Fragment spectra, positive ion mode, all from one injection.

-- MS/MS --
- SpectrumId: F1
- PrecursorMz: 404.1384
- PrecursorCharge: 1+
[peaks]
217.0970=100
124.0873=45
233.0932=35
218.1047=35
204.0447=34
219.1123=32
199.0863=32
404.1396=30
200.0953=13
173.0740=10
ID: Likely formula C18H21N5O4S ([M+H]+, ion C18H22N5O4S+). Retention time: 3.1 min.
Fragment ions: m/z 124.0873 C6H10N3+ | m/z 173.0740 C7H13N2OS+ | m/z 200.0953 C7H14N5S+ | m/z 217.0970 C12H13N2O2+ | m/z 219.1123 C12H15N2O2+ | m/z 233.0932 C12H13N2O3+ | m/z 404.1396 C18H22N5O4S+ (precursor)

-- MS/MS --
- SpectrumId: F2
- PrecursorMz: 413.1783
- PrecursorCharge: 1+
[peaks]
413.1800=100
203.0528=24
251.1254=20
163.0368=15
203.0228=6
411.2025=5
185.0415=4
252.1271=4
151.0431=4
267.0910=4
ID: Likely formula C18H30O9 ([M+Na]+, ion C18H30NaO9+). Retention time: 3.1 min.
Fragment ions: m/z 163.0368 C7H8NaO3+ | m/z 185.0415 C6H10NaO5+ | m/z 203.0528 C6H12NaO6+ | m/z 251.1254 C12H20NaO4+ | m/z 413.1800 C18H30NaO9+ (precursor)

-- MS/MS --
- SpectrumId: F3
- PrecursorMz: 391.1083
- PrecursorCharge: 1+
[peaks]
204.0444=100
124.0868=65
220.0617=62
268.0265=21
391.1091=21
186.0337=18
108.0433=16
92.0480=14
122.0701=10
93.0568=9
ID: Likely formula C17H18N4O5S ([M+H]+, ion C17H19N4O5S+). Retention time: 3.2 min.
Fragment ions: m/z 108.0433 C4H4N4+• | m/z 124.0868 C6H10N3+ | m/z 220.0617 C11H10NO4+ | m/z 268.0265 C11H10NO5S+ | m/z 391.1091 C17H19N4O5S+ (precursor)

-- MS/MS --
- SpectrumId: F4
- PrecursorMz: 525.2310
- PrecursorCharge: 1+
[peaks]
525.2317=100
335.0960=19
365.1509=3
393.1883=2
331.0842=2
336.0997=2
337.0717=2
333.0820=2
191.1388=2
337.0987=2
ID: Likely formula C24H38O11 ([M+Na]+, ion C24H38NaO11+). Retention time: 3.3 min.
Chance of each structure for C24H38O11 [M+Na]+: CC1=C(C=CC(C)OC2OC(COC3OCC(O)C(O)C3O)C(O)C(O)C2O)C(C)(C)CC(=O)C1, p=0.15 | CC(=O)C=CC1=C(C)CC(OC2OC(COC3OCC(O)(CO)C3O)C(O)C(O)C2O)CC1(C)C, p=0.04 | CC(=O)C=CC1=C(C)C(OC2OC(COC3OC(CO)C(O)C3O)C(O)C(O)C2O)CCC1(C)C, p=0.04 | CC(=O)C=CC1=C(C)CC(OC2OC(COC3OCC(O)C(O)C3O)C(O)C(O)C2O)CC1(C)C (in silico), p=0.03 | not listed, p=0.74
Fragment ions: m/z 333.0820 C13H17O10+ | m/z 393.1883 C19H30NaO7+ | m/z 525.2317 C24H38NaO11+ (precursor)

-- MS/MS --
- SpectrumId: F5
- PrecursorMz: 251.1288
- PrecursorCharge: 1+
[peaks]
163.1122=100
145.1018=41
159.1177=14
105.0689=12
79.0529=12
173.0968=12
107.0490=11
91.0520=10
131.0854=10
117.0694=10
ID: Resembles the [M+H]+ spectrum of 3a-hydroxy-3,5a,9-trimethyl-3,4,5,6,7,9b-hexahydrobenzo[g][1]benzofuran-2,8-dione (CC1=C2C3OC(=O)C(C)C3(O)CCC2(C)CCC1=O, m/z 265.1434); the precursor differs by -CH2. Likely C14H18O4, observed as [M+H]+. The formula is firmer than the structure. Retention time: 3.6 min.
Fragment ions: m/z 105.0689 C8H9+ | m/z 107.0490 C7H7O+ | m/z 117.0694 C9H9+ | m/z 131.0854 C10H11+ | m/z 145.1018 C11H13+ | m/z 159.1177 C12H15+ | m/z 163.1122 C11H15O+ | m/z 173.0968 C12H13O+

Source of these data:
Source given for the study: food metagenome
Mass spectrometer: maXis
Material: food and beverage
Method: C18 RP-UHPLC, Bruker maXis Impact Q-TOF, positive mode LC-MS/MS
Extract: ethanol
Data set: Global Foodomics dataset 3500
MassIVE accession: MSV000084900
